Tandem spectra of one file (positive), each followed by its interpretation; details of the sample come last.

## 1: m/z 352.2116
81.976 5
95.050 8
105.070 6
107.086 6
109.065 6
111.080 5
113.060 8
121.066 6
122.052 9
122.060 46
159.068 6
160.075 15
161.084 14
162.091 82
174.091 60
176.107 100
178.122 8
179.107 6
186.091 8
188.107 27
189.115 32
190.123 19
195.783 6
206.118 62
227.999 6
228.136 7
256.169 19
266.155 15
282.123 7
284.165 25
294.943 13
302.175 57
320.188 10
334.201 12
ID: C19H30NO5+; most likely C19H29NO5 as [M+H]+. No structure assigned. Elutes at 490 s.
Peaks: 95.050: C6H7O+; 105.070: C8H9+; 107.086: C8H11+; 109.065: C7H9O+; 111.080: C7H11O+; 113.060: C6H9O2+; 121.066: C8H9O+; 122.060: C7H8NO+; 160.075: C10H10NO+; 161.084: C10H11NO+•; 162.091: C10H12NO+; 174.091: C11H12NO+; 176.107: C11H14NO+; 178.122: C11H16NO+; 179.107: C11H15O2+; 186.091: C12H12NO+; 188.107: C12H14NO+; 189.115: C12H15NO+•; 190.123: C12H16NO+; 206.118: C12H16NO2+; 256.169: C17H22NO+ (C2H8O4 lost); 266.155: C18H20NO+ (CH10O4 lost); 284.165: C18H22NO2+ (CH8O3 lost); 334.201: C19H28NO4+ (H2O lost)

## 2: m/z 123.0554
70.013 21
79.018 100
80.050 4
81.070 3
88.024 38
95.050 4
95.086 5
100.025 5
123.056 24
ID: C6H7N2O+; most likely C6H6N2O as [M+H]+. No structure assigned. Likely class: Pyridines and derivatives. Elutes at 502 s.
Possible structures for C6H6N2O [M+H]+ (probability): Nicotinamide, NC(=O)c1cccnc1: 0.20; something else: 0.80
Peaks: 79.018: C5H3O+ (CH4N2 lost); 123.056: C6H7N2O+ (precursor)

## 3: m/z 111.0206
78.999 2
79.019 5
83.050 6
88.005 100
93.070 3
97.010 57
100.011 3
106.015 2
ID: No annotation. Elutes at 504 s.

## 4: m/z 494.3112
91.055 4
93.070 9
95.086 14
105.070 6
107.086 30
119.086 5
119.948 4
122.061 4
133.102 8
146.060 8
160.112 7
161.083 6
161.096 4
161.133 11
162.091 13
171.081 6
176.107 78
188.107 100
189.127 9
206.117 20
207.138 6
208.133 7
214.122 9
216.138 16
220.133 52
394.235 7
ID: C27H44NO7+; most likely C27H43NO7 as [M+H]+. No structure assigned. Elutes at 508 s.
Peaks: 93.070: C7H9+; 95.086: C7H11+; 105.070: C8H9+; 107.086: C8H11+; 119.086: C9H11+; 122.061: C7H8NO+; 133.102: C10H13+; 146.060: C9H8NO+; 160.112: C11H14N+; 161.096: C11H13O+; 161.133: C12H17+; 162.091: C10H12NO+; 171.081: C12H11O+; 176.107: C11H14NO+; 188.107: C12H14NO+; 189.127: C13H17O+; 206.117: C12H16NO2+; 207.138: C13H19O2+; 208.133: C12H18NO2+; 214.122: C14H16NO+; 216.138: C14H18NO+; 220.133: C13H18NO2+

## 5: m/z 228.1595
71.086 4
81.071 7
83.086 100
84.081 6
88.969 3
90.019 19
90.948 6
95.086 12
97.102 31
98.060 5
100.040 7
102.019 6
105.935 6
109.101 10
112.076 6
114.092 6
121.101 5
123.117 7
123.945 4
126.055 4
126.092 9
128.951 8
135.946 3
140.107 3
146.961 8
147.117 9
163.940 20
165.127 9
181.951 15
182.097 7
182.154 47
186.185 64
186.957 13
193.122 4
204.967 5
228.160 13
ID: Composition C12H22NO3+; not identified further. Elutes at 512 s.
Possible structures for C12H21NO3 [M+H]+ (probability): CCCCCC=CCCCNC(=O)C(=O)O (in silico): 0.13; something else: 0.87
Peaks: 71.086: C5H11+; 81.071: C6H9+; 83.086: C6H11+; 84.081: C5H10N+; 90.019: C2H4NO3+; 95.086: C7H11+; 97.102: C7H13+; 98.060: C5H8NO+; 100.040: C4H6NO2+; 102.019: C3H4NO3+; 109.101: C8H13+; 112.076: C6H10NO+; 114.092: C6H12NO+; 121.101: C9H13+; 123.117: C9H15+; 126.055: C6H8NO2+; 126.092: C7H12NO+; 147.117: C11H15+ (CH7NO3 lost); 165.127: C11H17O+ (CH5NO2 lost); 182.154: C11H20NO+ (CH2O2 lost); 228.160: C12H22NO3+ (precursor)

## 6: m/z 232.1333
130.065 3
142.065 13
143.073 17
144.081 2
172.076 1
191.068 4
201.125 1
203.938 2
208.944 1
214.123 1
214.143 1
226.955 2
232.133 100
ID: C14H18NO2+; most likely C14H17NO2 as [M+H]+. No structure assigned. Elutes at 512 s.
Peaks: 130.065: C9H8N+; 142.065: C10H8N+ (C4H10O2 lost); 143.073: C10H9N+•; 144.081: C10H10N+ (C4H8O2 lost); 172.076: C11H10NO+ (C3H8O lost); 214.123: C14H16NO+ (H2O lost); 232.133: C14H18NO2+ (precursor)

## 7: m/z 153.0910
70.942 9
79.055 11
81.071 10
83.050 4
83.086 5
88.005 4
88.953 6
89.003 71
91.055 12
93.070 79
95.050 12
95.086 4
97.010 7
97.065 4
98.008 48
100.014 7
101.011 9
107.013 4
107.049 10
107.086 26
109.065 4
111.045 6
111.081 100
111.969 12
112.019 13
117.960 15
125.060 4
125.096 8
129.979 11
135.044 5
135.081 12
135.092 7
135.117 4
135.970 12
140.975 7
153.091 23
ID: Composition C9H13O2+; not identified further. Elutes at 523 s.
Peaks: 79.055: C6H7+ (C3H6O2 lost); 81.071: C6H9+ (C3H4O2 lost); 83.050: C5H7O+ (C4H6O lost); 83.086: C6H11+ (C3H2O2 lost); 91.055: C7H7+ (C2H6O2 lost); 93.070: C7H9+ (C2H4O2 lost); 95.050: C6H7O+ (C3H6O lost); 107.049: C7H7O+ (C2H6O lost); 107.086: C8H11+ (CH2O2 lost); 111.045: C6H7O2+ (C3H6 lost); 111.081: C7H11O+ (C2H2O lost); 125.060: C7H9O2+ (C2H4 lost); 125.096: C8H13O+ (CO lost); 135.081: C9H11O+ (H2O lost); 153.091: C9H13O2+ (precursor)

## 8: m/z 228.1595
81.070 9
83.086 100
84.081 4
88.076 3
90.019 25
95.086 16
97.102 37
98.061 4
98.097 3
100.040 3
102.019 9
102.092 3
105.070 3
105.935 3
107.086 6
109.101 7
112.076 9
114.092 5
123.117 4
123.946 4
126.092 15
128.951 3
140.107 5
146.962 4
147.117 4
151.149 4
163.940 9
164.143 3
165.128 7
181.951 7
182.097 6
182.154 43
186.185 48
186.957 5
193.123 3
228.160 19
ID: Composition C12H22NO3+; not identified further. Elutes at 537 s.
Possible structures for C12H21NO3 [M+H]+ (probability): CCCCCC=CCCCNC(=O)C(=O)O (in silico): 0.13; something else: 0.87
Peaks: 81.070: C6H9+; 83.086: C6H11+; 84.081: C5H10N+; 90.019: C2H4NO3+; 95.086: C7H11+; 97.102: C7H13+; 102.019: C3H4NO3+; 107.086: C8H11+; 109.101: C8H13+; 112.076: C6H10NO+; 114.092: C6H12NO+; 126.092: C7H12NO+; 140.107: C8H14NO+ (C4H8O2 lost); 151.149: C11H19+ (CH3NO3 lost); 165.128: C11H17O+ (CH5NO2 lost); 182.154: C11H20NO+ (CH2O2 lost); 228.160: C12H22NO3+ (precursor)

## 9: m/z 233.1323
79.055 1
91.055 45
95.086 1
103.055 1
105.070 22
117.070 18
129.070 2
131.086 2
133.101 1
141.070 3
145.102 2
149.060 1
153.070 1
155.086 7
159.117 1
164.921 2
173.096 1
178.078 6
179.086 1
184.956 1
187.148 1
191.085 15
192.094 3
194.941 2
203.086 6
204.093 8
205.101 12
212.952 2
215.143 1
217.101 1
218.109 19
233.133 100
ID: Composition C18H17+; not identified further. Elutes at 543 s.
Peaks: 91.055: C7H7+; 105.070: C8H9+; 117.070: C9H9+; 129.070: C10H9+; 141.070: C11H9+ (C7H8 lost); 155.086: C12H11+ (C6H6 lost); 178.078: C14H10+•; 191.085: C15H11+ (C3H6 lost); 203.086: C16H11+ (C2H6 lost); 204.093: C16H12+•; 205.101: C16H13+ (C2H4 lost); 218.109: C17H14+•; 233.133: C18H17+ (precursor)

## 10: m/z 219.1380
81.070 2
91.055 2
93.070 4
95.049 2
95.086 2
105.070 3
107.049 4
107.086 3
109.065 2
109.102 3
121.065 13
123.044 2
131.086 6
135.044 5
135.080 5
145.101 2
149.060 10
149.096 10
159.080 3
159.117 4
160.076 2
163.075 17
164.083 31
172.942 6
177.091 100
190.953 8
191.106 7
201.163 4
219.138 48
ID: Composition C14H19O2+; not identified further. Elutes at 546 s.
Possible structures for C14H18O2 [M+H]+ (probability): 2,2,7,7-tetramethyl-3,6-dihydrofuro[3,2-g][1]benzofuran, CC1(C)Cc2ccc3c(c2O1)OC(C)(C)C3: 0.12; 3,8-dimethyl-2,3,4,7,8,9-hexahydropyrano[2,3-g]chromene, CC1COc2cc3c(cc2C1)OCC(C)C3: 0.05; 2,2-dimethyl-7-(2-methylprop-2-enoxy)-3H-1-benzofuran, C=C(C)COc1cccc2c1OC(C)(C)C2: 0.04; something else: 0.79
Peaks: 121.065: C8H9O+ (C6H10O lost); 131.086: C10H11+ (C4H8O2 lost); 135.044: C8H7O2+ (C6H12 lost); 135.080: C9H11O+ (C5H8O lost); 149.060: C9H9O2+ (C5H10 lost); 149.096: C10H13O+ (C4H6O lost); 159.117: C12H15+ (C2H4O2 lost); 163.075: C10H11O2+ (C4H8 lost); 164.083: C10H12O2+•; 177.091: C11H13O2+ (C3H6 lost); 191.106: C12H15O2+ (C2H4 lost); 219.138: C14H19O2+ (precursor)

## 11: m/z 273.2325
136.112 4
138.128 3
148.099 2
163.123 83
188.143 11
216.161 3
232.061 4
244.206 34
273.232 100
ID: Composition C18H29N2+; not identified further. Elutes at 549 s.
Peaks: 136.112: C9H14N+; 163.123: C10H15N2+; 188.143: C13H18N+ (C5H11N lost); 244.206: C17H26N+ (CH3N lost); 273.232: C18H29N2+ (precursor)

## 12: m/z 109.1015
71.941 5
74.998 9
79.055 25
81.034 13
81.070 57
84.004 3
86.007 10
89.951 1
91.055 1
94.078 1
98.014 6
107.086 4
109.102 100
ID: Composition C8H13+; not identified further. Elutes at 551 s.
Peaks: 79.055: C6H7+ (C2H6 lost); 81.070: C6H9+ (C2H4 lost); 109.102: C8H13+ (precursor)

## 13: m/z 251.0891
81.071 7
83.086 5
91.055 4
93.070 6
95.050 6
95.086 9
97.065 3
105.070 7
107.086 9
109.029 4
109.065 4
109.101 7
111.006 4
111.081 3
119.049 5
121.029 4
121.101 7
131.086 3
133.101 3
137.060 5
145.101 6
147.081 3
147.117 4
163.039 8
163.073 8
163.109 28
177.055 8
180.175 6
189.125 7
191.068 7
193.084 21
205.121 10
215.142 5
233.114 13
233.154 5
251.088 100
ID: Composition C11H16NaO5+; not identified further. This ion alone may not settle the call. Elutes at 551 s.
Peaks: 81.071: C6H9+; 83.086: C6H11+; 91.055: C7H7+; 93.070: C7H9+; 95.050: C6H7O+; 95.086: C7H11+; 97.065: C6H9O+; 105.070: C8H9+; 107.086: C8H11+; 109.029: C6H5O2+; 109.065: C7H9O+; 109.101: C8H13+; 111.006: C3H4NaO3+; 111.081: C7H11O+; 119.049: C8H7O+; 121.029: C7H5O2+; 121.101: C9H13+; 131.086: C10H11+; 133.101: C10H13+; 137.060: C8H9O2+; 147.081: C10H11O+; 163.039: C9H7O3+ (C2H9NaO2 lost); 163.073: C8H12NaO2+ (C3H4O3 lost); 163.109: C9H16NaO+ (C2O4 lost); 177.055: C10H9O3+ (CH7NaO2 lost); 191.068: C9H12NaO3+ (C2H4O2 lost); 193.084: C9H14NaO3+ (C2H2O2 lost); 251.088: C11H16NaO5+ (precursor)

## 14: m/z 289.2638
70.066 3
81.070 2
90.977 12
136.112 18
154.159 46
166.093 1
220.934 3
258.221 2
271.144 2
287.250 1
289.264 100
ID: Composition C19H33N2+; not identified further. Elutes at 560 s.
Peaks: 70.066: C4H8N+; 81.070: C6H9+; 136.112: C9H14N+; 154.159: C10H20N+; 289.264: C19H33N2+ (precursor)

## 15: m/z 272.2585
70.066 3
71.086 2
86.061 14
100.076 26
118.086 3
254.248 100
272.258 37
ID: C16H34NO2+; most likely C16H33NO2 as [M+H]+. No structure assigned. Elutes at 568 s.
Possible structures for C16H33NO2 [M+H]+ (probability): CCCCCCCCCCCCN1CCOC(O)C1 (in silico): 0.11; something else: 0.89
Peaks: 86.061: C4H8NO+; 100.076: C5H10NO+; 254.248: C16H32NO+ (H2O lost); 272.258: C16H34NO2+ (precursor)

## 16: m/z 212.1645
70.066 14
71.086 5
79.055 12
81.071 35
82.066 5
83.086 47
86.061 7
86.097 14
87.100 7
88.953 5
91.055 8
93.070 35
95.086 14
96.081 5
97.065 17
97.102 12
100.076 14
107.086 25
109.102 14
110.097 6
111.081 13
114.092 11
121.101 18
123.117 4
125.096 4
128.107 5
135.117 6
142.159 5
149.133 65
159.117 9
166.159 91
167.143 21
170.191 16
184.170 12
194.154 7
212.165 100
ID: Composition C12H22NO2+; not identified further. Elutes at 577 s.
Peaks: 70.066: C4H8N+; 71.086: C5H11+; 79.055: C6H7+; 81.071: C6H9+; 82.066: C5H8N+; 83.086: C6H11+; 86.061: C4H8NO+; 86.097: C5H12N+; 91.055: C7H7+; 93.070: C7H9+; 95.086: C7H11+; 96.081: C6H10N+; 97.065: C6H9O+; 97.102: C7H13+; 100.076: C5H10NO+; 107.086: C8H11+; 109.102: C8H13+; 110.097: C7H12N+; 111.081: C7H11O+; 114.092: C6H12NO+ (C6H10O lost); 121.101: C9H13+ (C3H9NO2 lost); 123.117: C9H15+ (C3H7NO2 lost); 125.096: C8H13O+ (C4H9NO lost); 128.107: C7H14NO+ (C5H8O lost); 135.117: C10H15+ (C2H7NO2 lost); 142.159: C9H20N+ (C3H2O2 lost); 149.133: C11H17+ (CH5NO2 lost); 159.117: C12H15+ (2 H2O + NH3 lost); 166.159: C11H20N+ (CH2O2 lost); 167.143: C11H19O+ (CH3NO lost); 184.170: C11H22NO+ (CO lost); 194.154: C12H20NO+ (H2O lost); 212.165: C12H22NO2+ (precursor)

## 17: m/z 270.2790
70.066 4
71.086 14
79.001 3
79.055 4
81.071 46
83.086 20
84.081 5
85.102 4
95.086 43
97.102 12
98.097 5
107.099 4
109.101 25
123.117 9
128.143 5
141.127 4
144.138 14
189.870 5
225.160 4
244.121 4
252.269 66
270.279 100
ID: C17H36NO+; most likely C17H35NO as [M+H]+. No structure assigned. Elutes at 581 s.
Peaks: 70.066: C4H8N+; 71.086: C5H11+; 79.055: C6H7+; 81.071: C6H9+; 83.086: C6H11+; 84.081: C5H10N+; 85.102: C6H13+; 95.086: C7H11+; 97.102: C7H13+; 98.097: C6H12N+; 109.101: C8H13+; 123.117: C9H15+; 128.143: C8H18N+; 141.127: C9H17O+; 144.138: C8H18NO+; 252.269: C17H34N+ (H2O lost); 270.279: C17H36NO+ (precursor)

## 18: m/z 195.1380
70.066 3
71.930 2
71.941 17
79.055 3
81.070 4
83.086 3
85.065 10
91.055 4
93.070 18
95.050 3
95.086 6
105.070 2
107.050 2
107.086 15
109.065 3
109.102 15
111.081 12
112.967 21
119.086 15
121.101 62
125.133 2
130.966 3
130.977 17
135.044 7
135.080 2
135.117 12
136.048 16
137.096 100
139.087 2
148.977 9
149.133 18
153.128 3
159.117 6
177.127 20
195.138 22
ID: Composition C12H19O2+; not identified further. Elutes at 591 s.
Peaks: 81.070: C6H9+; 85.065: C5H9O+; 93.070: C7H9+; 95.086: C7H11+; 107.086: C8H11+ (C4H8O2 lost); 109.102: C8H13+ (C4H6O2 lost); 111.081: C7H11O+ (C5H8O lost); 119.086: C9H11+ (C3H8O2 lost); 121.101: C9H13+ (C3H6O2 lost); 135.117: C10H15+ (C2H4O2 lost); 137.096: C9H13O+ (C3H6O lost); 149.133: C11H17+ (CH2O2 lost); 159.117: C12H15+ (2 H2O lost); 177.127: C12H17O+ (H2O lost); 195.138: C12H19O2+ (precursor)

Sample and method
Acquired on: Q Exactive
Run type: blank
Project: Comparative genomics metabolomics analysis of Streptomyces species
Tags: Clavulanic acid, Streptomyces, Microbial metabolomics
MassIVE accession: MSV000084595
